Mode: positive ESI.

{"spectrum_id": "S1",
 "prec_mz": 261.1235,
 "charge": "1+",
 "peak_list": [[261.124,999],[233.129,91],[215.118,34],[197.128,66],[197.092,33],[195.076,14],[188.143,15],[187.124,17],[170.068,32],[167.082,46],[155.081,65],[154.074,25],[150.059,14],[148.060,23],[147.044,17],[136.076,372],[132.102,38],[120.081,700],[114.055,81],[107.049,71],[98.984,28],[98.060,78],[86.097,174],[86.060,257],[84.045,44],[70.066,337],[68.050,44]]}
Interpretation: Ion formula C14H17N2O3+; adduct and structure open. Class: Carboxylic acids and derivatives. Observed at 38 s.
Peaks: 68.050: C4H6N+ | 70.066: C4H8N+ | 84.045: C4H6NO+ | 86.060: C4H8NO+ | 86.097: C5H12N+ | 98.060: C5H8NO+ | 107.049: C7H7O+ | 114.055: C5H8NO2+ | 120.081: C8H10N+ | 136.076: C8H10NO+ | 155.081: C7H11N2O2+ | 167.082: C8H11N2O2+ | 197.092: C9H13N2O3+ | 215.118: C13H15N2O+ | 233.129: C13H17N2O2+ | 261.124: C14H17N2O3+ precursor

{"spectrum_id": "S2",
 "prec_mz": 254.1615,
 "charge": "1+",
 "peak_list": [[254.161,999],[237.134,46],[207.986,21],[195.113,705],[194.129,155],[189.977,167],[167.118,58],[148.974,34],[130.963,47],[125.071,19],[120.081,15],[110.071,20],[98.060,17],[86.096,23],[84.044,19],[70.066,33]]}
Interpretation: Ion formula C11H20N5O2+; adduct and structure open. Observed at 39 s.
Peaks: 70.066: C4H8N+ | 167.118: C9H15N2O+ | 194.129: C10H16N3O+ | 195.113: C10H15N2O2+ | 237.134: C11H17N4O2+ | 254.161: C11H20N5O2+ precursor

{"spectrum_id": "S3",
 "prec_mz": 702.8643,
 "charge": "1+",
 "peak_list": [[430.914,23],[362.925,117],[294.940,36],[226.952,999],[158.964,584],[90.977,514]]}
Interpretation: Not annotated. Observed at 61 s.

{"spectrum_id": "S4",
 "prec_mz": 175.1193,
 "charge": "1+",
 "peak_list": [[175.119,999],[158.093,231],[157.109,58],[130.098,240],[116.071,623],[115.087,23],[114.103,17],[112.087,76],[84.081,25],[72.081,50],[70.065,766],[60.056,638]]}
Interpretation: [M+H]+, C6H14N4O2, N=C(N)NCCCC(N)C(=O)O, Arginine [level 2] No standard was run, so an isomer is possible. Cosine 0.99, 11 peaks. Observed at 63 s.
Peaks: 70.065: C4H8N+ | 72.081: C4H10N+ | 112.087: C5H10N3+ | 114.103: C5H12N3+ | 115.087: C5H11N2O+ | 116.071: C5H10NO2+ from *CCCC(N)C(=O)O | 130.098: C5H12N3O+ | 157.109: C6H13N4O+ | 158.093: C6H12N3O2+ | 175.119: C6H15N4O2+ precursor

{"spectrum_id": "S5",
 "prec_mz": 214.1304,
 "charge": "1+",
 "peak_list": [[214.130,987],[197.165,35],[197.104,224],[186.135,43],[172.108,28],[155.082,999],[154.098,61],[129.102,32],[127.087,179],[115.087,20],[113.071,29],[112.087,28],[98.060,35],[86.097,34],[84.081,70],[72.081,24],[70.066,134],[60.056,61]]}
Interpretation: Ion C8H16N5O2+, likely [M+H]+ of C8H15N5O2; structure open. Observed at 63 s.
Candidates for C8H15N5O2 [M+H]+, with the chance of each: 2-[3-[(2S)-3,6-dioxopiperazin-2-yl]propyl]guanidine, NC(N)=NCCCC1NC(=O)CNC1=O: 40% | CNC(=O)C(CCCN=C(N)N)N=C=O: 7% | other: 53%
Peaks: 70.066: C4H8N+ | 84.081: C5H10N+ | 127.087: C6H11N2O+ | 154.098: C7H12N3O+ | 155.082: C7H11N2O2+ | 186.135: C7H16N5O+ | 197.104: C8H13N4O2+ | 214.130: C8H16N5O2+ precursor

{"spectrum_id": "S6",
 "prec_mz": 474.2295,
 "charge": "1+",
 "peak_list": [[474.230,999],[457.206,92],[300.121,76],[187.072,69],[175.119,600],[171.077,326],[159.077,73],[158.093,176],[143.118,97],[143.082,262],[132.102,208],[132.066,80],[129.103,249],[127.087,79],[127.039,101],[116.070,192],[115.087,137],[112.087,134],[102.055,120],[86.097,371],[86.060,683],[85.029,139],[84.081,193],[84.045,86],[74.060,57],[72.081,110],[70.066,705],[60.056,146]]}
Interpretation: Ion C18H32N7O8+, likely [M+H]+ of C18H31N7O8; structure open. Observed at 65 s.
Peaks: 70.066: C4H8N+ | 72.081: C4H10N+ | 74.060: C3H8NO+ | 84.045: C4H6NO+ | 84.081: C5H10N+ | 85.029: C4H5O2+ | 86.060: C4H8NO+ | 86.097: C5H12N+ | 102.055: C4H8NO2+ | 112.087: C5H10N3+ | 115.087: C5H11N2O+ | 116.070: C5H10NO2+ | 127.039: C6H7O3+ | 127.087: C6H11N2O+ | 129.103: C6H13N2O+ | 132.066: C5H10NO3+ | 132.102: C6H14NO2+ | 143.082: C6H11N2O2+ | 143.118: C7H15N2O+ | 158.093: C6H12N3O2+ | 159.077: C6H11N2O3+ | 171.077: C7H11N2O3+ | 175.119: C6H15N4O2+ | 457.206: C18H29N6O8+ | 474.230: C18H32N7O8+ precursor

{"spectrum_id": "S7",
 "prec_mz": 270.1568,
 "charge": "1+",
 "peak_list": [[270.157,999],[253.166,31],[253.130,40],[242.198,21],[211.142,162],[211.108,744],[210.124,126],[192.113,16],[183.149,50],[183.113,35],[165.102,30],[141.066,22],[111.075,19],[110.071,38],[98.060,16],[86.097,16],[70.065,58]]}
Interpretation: Ion C11H20N5O3+, likely [M+H]+ of C11H19N5O3; structure open. Observed at 66 s.
Candidates for C11H19N5O3 [M+H]+, with the chance of each: N=C(N)NCCCC1NC(=O)C2CC(O)CN2C1=O (in silico): 17% | other: 83%
Peaks: 70.065: C4H8N+ | 110.071: C5H8N3+ | 165.102: C9H13N2O+ | 183.113: C9H15N2O2+ | 183.149: C10H19N2O+ | 210.124: C10H16N3O2+ | 211.108: C10H15N2O3+ | 211.142: C9H17N5O+• | 253.130: C11H17N4O3+ | 270.157: C11H20N5O3+ precursor

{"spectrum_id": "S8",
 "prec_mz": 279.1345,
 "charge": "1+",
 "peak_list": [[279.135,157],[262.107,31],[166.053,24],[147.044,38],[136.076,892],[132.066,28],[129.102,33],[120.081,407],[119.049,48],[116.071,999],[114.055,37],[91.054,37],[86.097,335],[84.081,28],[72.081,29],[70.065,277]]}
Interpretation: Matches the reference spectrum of tyrosyl-proline. Formula C14H18N2O4, ion [M+H]+, structure NC(Cc1ccc(O)cc1)C(=O)N1CCCC1C(=O)O. Regioisomers cannot be ruled out by MS2. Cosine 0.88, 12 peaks. Observed at 68 s.
Peaks: 70.065: C4H8N+ pyrrolinium (proline/pyrrolidine immonium) | 72.081: C4H10N+ | 84.081: C5H10N+ | 86.097: C5H12N+ | 91.054: C7H7+ benzyl/tropylium | 114.055: C5H8NO2+ from *N1CCCC1C(=O)O | 116.071: C5H10NO2+ from *N1CCCC1C(=O)O | 119.049: C8H7O+ | 120.081: C8H10N+ phenylalanine immonium | 136.076: C8H10NO+ tyrosine immonium | 147.044: C9H7O2+ | 262.107: C14H16NO4+ | 279.135: C14H19N2O4+ precursor

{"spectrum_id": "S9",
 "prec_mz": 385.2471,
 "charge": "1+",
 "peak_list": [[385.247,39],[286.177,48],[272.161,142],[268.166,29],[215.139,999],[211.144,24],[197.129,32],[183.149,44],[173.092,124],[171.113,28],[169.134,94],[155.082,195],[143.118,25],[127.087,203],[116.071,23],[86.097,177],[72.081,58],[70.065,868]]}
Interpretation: Ion C18H33N4O5+, likely [M+H]+ of C18H32N4O5; structure open. Observed at 68 s.
Candidates for C18H32N4O5 [M+H]+, with the chance of each: CC(C)CC(N)C(=O)NCC(=O)N1CCCC1C(=O)NC(C(=O)O)C(C)C (in silico): 11% | CCC(C)C(N)C(=O)NCC(=O)N1CCCC1C(=O)NC(C(=O)O)C(C)C (in silico): 9% | other: 80%
Peaks: 70.065: C4H8N+ | 72.081: C4H10N+ | 86.097: C5H12N+ | 127.087: C6H11N2O+ | 155.082: C7H11N2O2+ | 169.134: C9H17N2O+ | 173.092: C7H13N2O3+ | 183.149: C10H19N2O+ | 215.139: C10H19N2O3+ | 272.161: C12H22N3O4+ | 286.177: C13H24N3O4+ | 385.247: C18H33N4O5+ precursor

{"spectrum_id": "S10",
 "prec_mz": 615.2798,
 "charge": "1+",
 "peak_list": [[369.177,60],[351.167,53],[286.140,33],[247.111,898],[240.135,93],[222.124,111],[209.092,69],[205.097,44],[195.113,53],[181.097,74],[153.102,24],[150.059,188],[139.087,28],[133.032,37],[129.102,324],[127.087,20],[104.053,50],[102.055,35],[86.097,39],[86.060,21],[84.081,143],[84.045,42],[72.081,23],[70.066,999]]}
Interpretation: Ion C26H43N6O9S+, likely [M+H]+ of C26H42N6O9S; structure open. Class: Polypeptides. Observed at 69 s.
Candidates for C26H42N6O9S [M+H]+, with the chance of each: CSCCC(NC(=O)C1CCCN1C(=O)C(CCC(=O)O)NC(=O)C(CCCCN)NC(=O)C1CCC(=O)N1)C(=O)O (in silico): 21% | other: 79%
Peaks: 70.066: C4H8N+ | 84.045: C4H6NO+ | 84.081: C5H10N+ | 104.053: C4H10NS+ | 129.102: C6H13N2O+ | 150.059: C5H12NO2S+ | 181.097: C9H13N2O2+ | 195.113: C10H15N2O2+ | 205.097: C11H13N2O2+ | 209.092: C10H13N2O3+ | 222.124: C11H16N3O2+ | 240.135: C11H18N3O3+ | 351.167: C16H23N4O5+ | 369.177: C16H25N4O6+

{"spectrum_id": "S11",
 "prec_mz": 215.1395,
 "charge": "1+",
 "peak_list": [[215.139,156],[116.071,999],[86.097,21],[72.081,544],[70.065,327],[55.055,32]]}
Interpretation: Valylproline, C10H18N2O3, [M+H]+, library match (level 2). SMILES CC(C)C(N)C(=O)N1CCCC1C(=O)O Stereochemistry is not determined. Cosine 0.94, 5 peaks. Co-elutes with S9, which gives this ion as a fragment: possibly formed in the source. Observed at 69 s.
Peaks: 55.055: C4H7+ | 70.065: C4H8N+ pyrrolinium (proline/pyrrolidine immonium) | 72.081: C4H10N+ valine immonium | 86.097: C5H12N+ | 116.071: C5H10NO2+ from *N1CCCC1C(=O)O | 215.139: C10H19N2O3+ precursor

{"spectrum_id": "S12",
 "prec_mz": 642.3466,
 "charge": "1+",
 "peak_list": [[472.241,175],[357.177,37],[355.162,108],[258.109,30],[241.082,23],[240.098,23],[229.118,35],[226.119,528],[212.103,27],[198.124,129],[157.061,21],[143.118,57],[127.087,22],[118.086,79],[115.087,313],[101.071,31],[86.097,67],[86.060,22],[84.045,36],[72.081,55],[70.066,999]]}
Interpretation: Ion C28H48N7O10+, likely [M+H]+ of C28H47N7O10; structure open. Observed at 69 s.
Peaks: 70.066: C4H8N+ | 72.081: C4H10N+ | 86.097: C5H12N+ | 115.087: C5H11N2O+ | 118.086: C5H12NO2+ | 143.118: C7H15N2O+ | 198.124: C9H16N3O2+ | 226.119: C10H16N3O3+ | 355.162: C15H23N4O6+ | 472.241: C20H34N5O8+

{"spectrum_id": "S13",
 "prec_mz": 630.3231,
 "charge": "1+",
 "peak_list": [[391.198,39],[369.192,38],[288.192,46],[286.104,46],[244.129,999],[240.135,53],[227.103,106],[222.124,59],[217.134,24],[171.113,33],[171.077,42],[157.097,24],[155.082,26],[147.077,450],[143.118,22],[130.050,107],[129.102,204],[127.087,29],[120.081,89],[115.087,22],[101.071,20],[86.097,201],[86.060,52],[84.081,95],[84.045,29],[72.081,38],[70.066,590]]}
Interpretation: Ion C30H44N7O8+, likely [M+H]+ of C30H43N7O8; structure open. Class: Polypeptides. Observed at 69 s.
Candidates for C30H43N7O8 [M+H]+, with the chance of each: NCCCCC(NC(=O)C1CCC(=O)N1)C(=O)NC(Cc1ccccc1)C(=O)N1CCCC1C(=O)NC(CCC(N)=O)C(=O)O (in silico): 23% | other: 77%
Peaks: 70.066: C4H8N+ | 84.081: C5H10N+ | 86.060: C4H8NO+ | 86.097: C5H12N+ | 120.081: C8H10N+ | 129.102: C6H13N2O+ | 130.050: C5H8NO3+ | 147.077: C5H11N2O3+ | 171.077: C7H11N2O3+ | 222.124: C11H16N3O2+ | 227.103: C10H15N2O4+ | 240.135: C11H18N3O3+ | 244.129: C10H18N3O4+ | 286.104: C11H16N3O6+ | 288.192: C13H26N3O4+

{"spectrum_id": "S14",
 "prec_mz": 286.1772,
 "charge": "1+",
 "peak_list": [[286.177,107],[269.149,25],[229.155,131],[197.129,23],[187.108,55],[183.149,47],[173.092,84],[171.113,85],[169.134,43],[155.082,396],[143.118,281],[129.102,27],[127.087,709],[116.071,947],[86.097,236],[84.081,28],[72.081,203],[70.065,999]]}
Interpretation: Ion C13H24N3O4+, likely [M+H]+ of C13H23N3O4; structure open. Observed at 69 s.
Candidates for C13H23N3O4 [M+H]+, with the chance of each: Gly-Pro-Ile, CCC(C)C(NC(=O)C1CCCN1C(=O)CN)C(=O)O: 15% | Gly-Pro-Leu, CC(C)CC(NC(=O)C1CCCN1C(=O)CN)C(=O)O: 10% | other: 75%
Peaks: 70.065: C4H8N+ | 72.081: C4H10N+ | 86.097: C5H12N+ | 116.071: C5H10NO2+ | 127.087: C6H11N2O+ | 143.118: C7H15N2O+ | 155.082: C7H11N2O2+ | 169.134: C9H17N2O+ | 171.113: C8H15N2O2+ | 173.092: C7H13N2O3+ | 183.149: C10H19N2O+ | 187.108: C8H15N2O3+ | 229.155: C11H21N2O3+ | 286.177: C13H24N3O4+ precursor

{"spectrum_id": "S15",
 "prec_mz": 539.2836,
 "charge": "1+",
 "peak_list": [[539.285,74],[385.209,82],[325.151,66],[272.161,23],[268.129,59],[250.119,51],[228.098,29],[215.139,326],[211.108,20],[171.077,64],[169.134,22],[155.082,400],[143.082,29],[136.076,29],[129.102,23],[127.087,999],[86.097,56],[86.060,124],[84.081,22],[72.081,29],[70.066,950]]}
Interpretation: Ion C24H39N6O8+, likely [M+H]+ of C24H38N6O8; structure open. Observed at 70 s.
Candidates for C24H38N6O8 [M+H]+, with the chance of each: CC(C)C(NC(=O)C1CCCN1C(=O)CNC(=O)C1CC(O)CN1C(=O)C1CCCN1C(=O)CN)C(=O)O (in silico): 15% | other: 85%
Peaks: 70.066: C4H8N+ | 86.060: C4H8NO+ | 86.097: C5H12N+ | 127.087: C6H11N2O+ | 155.082: C7H11N2O2+ | 171.077: C7H11N2O3+ | 215.139: C10H19N2O3+ | 250.119: C12H16N3O3+ | 268.129: C12H18N3O4+ | 325.151: C14H21N4O5+ | 385.209: C17H29N4O6+ | 539.285: C24H39N6O8+ precursor

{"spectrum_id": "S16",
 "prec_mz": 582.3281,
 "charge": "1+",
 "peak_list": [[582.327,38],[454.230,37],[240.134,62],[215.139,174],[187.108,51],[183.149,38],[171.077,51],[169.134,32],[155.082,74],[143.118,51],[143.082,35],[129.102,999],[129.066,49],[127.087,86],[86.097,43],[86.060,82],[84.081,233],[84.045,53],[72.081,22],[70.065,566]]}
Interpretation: Ion C26H44N7O8+, likely [M+H]+ of C26H43N7O8; structure open. Observed at 70 s.
Candidates for C26H43N7O8 [M+H]+, with the chance of each: CC(C)C(NC(=O)C1CCCN1C(=O)C(CCCCN)NC(=O)C(CCC(N)=O)NC(=O)C1CCC(=O)N1)C(=O)O (in silico): 21% | other: 79%
Peaks: 70.065: C4H8N+ | 84.045: C4H6NO+ | 84.081: C5H10N+ | 86.060: C4H8NO+ | 86.097: C5H12N+ | 127.087: C6H11N2O+ | 129.066: C5H9N2O2+ | 129.102: C6H13N2O+ | 143.118: C7H15N2O+ | 155.082: C7H11N2O2+ | 171.077: C7H11N2O3+ | 187.108: C8H15N2O3+ | 215.139: C10H19N2O3+ | 240.134: C11H18N3O3+ | 582.327: C26H44N7O8+ precursor

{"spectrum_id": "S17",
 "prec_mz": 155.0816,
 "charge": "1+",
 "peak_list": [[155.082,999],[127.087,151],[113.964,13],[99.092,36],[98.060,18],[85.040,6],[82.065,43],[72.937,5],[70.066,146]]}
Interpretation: Ion formula C7H11N2O2+; adduct and structure open. May be an in-source fragment. Observed at 73 s.
Peaks: 70.066: C4H8N+ | 82.065: C5H8N+ | 98.060: C5H8NO+ | 99.092: C5H11N2+ | 127.087: C6H11N2O+ | 155.082: C7H11N2O2+ precursor

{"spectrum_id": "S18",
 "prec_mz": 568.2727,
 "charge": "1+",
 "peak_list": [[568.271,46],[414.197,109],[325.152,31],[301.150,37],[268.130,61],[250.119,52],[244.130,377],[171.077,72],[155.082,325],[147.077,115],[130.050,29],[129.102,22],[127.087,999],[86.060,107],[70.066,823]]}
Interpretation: Ion C24H38N7O9+, likely [M+H]+ of C24H37N7O9; structure open. Observed at 84 s.
Candidates for C24H37N7O9 [M+H]+, with the chance of each: CC(NC(=O)C1CCCN1C(=O)CNC(=O)C1CC(O)CN1C(=O)C1CCCN1C(=O)CN)C(=O)NCC(=O)O (in silico): 18% | other: 82%
Peaks: 70.066: C4H8N+ | 86.060: C4H8NO+ | 127.087: C6H11N2O+ | 147.077: C5H11N2O3+ | 155.082: C7H11N2O2+ | 171.077: C7H11N2O3+ | 244.130: C10H18N3O4+ | 250.119: C12H16N3O3+ | 568.271: C24H38N7O9+ precursor

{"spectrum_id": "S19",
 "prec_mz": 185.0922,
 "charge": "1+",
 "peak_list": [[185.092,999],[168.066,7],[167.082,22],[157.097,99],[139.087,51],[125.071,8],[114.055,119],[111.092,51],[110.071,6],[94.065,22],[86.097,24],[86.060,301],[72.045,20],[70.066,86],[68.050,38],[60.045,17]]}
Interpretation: Ion formula C8H13N2O3+; adduct and structure open. Class: Carboxylic acids and derivatives. Observed at 85 s.
Candidates for C8H12N2O3 [M+H]+, with the chance of each: S,R,R-cyclo(Ala, OHPro), CC1N=C(O)C2CC(O)CN2C1=O: 23% | O=C1NC(CO)C(=O)N2CCCC12: 4% | other: 73%
Peaks: 60.045: C2H6NO+ | 68.050: C4H6N+ | 70.066: C4H8N+ | 72.045: C3H6NO+ | 86.060: C4H8NO+ | 86.097: C5H12N+ | 94.065: C6H8N+ | 111.092: C6H11N2+ | 114.055: C5H8NO2+ | 139.087: C7H11N2O+ | 157.097: C7H13N2O2+ | 167.082: C8H11N2O2+ | 185.092: C8H13N2O3+ precursor

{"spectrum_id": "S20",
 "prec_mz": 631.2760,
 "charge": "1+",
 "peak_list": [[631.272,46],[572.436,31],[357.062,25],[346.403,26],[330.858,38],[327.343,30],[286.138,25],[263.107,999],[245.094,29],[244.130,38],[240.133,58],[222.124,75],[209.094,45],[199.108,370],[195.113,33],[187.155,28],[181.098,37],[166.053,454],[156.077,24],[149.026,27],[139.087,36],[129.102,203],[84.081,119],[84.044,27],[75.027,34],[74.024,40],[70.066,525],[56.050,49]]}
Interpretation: Ion C26H43N6O10S+, likely [M+H]+ of C26H42N6O10S; structure open. Observed at 87 s.
Candidates for C26H42N6O10S [M+H]+, with the chance of each: CS(=O)CCC(NC(=O)C1CCCN1C(=O)C(CCC(=O)O)NC(=O)C(CCCCN)NC(=O)C1CCC(=O)N1)C(=O)O (in silico): 21% | other: 79%
Peaks: 56.050: C3H6N+ | 70.066: C4H8N+ | 74.024: C2H4NO2+ | 84.081: C5H10N+ | 129.102: C6H13N2O+ | 166.053: C5H12NO3S+ | 199.108: C9H15N2O3+ | 222.124: C11H16N3O2+ | 631.272: C26H43N6O10S+ precursor

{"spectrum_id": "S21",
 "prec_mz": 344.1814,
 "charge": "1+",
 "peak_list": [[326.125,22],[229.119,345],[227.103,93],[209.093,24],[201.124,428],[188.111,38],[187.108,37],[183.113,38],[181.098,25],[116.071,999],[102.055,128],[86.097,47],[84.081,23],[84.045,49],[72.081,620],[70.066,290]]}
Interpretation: Ion C15H26N3O6+, likely [M+H]+ of C15H25N3O6; structure open. Observed at 89 s.
Candidates for C15H25N3O6 [M+H]+, with the chance of each: Val-Glu-Pro, CC(C)C(N)C(=O)NC(CCC(=O)O)C(=O)N1CCCC1C(=O)O: 38% | Glu-Val-Pro, CC(C)C(NC(=O)C(N)CCC(=O)O)C(=O)N1CCCC1C(=O)O: 11% | other: 51%
Peaks: 70.066: C4H8N+ | 72.081: C4H10N+ | 84.045: C4H6NO+ | 86.097: C5H12N+ | 102.055: C4H8NO2+ | 116.071: C5H10NO2+ | 201.124: C9H17N2O3+ | 227.103: C10H15N2O4+ | 229.119: C10H17N2O4+

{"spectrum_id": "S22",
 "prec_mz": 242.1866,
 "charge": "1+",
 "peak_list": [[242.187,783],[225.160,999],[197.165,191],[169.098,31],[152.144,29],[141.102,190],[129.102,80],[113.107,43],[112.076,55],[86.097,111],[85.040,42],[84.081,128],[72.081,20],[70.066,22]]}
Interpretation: Ion C12H24N3O2+, likely [M+H]+ of C12H23N3O2; structure open. Observed at 90 s.
Candidates for C12H23N3O2 [M+H]+, with the chance of each: 3-(4-aminobutyl)-6-(2-methylpropyl)piperazine-2,5-dione, CC(C)CC1NC(=O)C(CCCCN)NC1=O: 40% | 3-(4-aminobutyl)-6-[(2S)-butan-2-yl]piperazine-2,5-dione, CCC(C)C1NC(=O)C(CCCCN)NC1=O (in silico): 10% | other: 50%
Peaks: 84.081: C5H10N+ | 85.040: C3H5N2O+ | 86.097: C5H12N+ | 112.076: C6H10NO+ | 113.107: C6H13N2+ | 129.102: C6H13N2O+ | 141.102: C7H13N2O+ | 197.165: C11H21N2O+ | 225.160: C12H21N2O2+ | 242.187: C12H24N3O2+ precursor

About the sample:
Organism: Bacteroides thetaiotaomicron
Acquired on: Q Exactive
Preparation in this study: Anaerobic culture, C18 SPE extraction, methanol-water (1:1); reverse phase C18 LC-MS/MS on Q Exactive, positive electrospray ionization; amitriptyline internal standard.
Study design: Bacteroides thetaiotaomicron was cultured anaerobically in PSB medium enriched with extracts of burger ingredients. Cultures and uninoculated ingredient-medium references were sampled at 0 h and 72 h to see how the gut bacterium transforms food compounds.
Treatment: Ketchup extract
Medium: PSB
Strain: VPI-5482
Method: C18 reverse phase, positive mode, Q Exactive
Extract: C18 SPE, methanol-water (1:1)
Time: 0 h
Dataset: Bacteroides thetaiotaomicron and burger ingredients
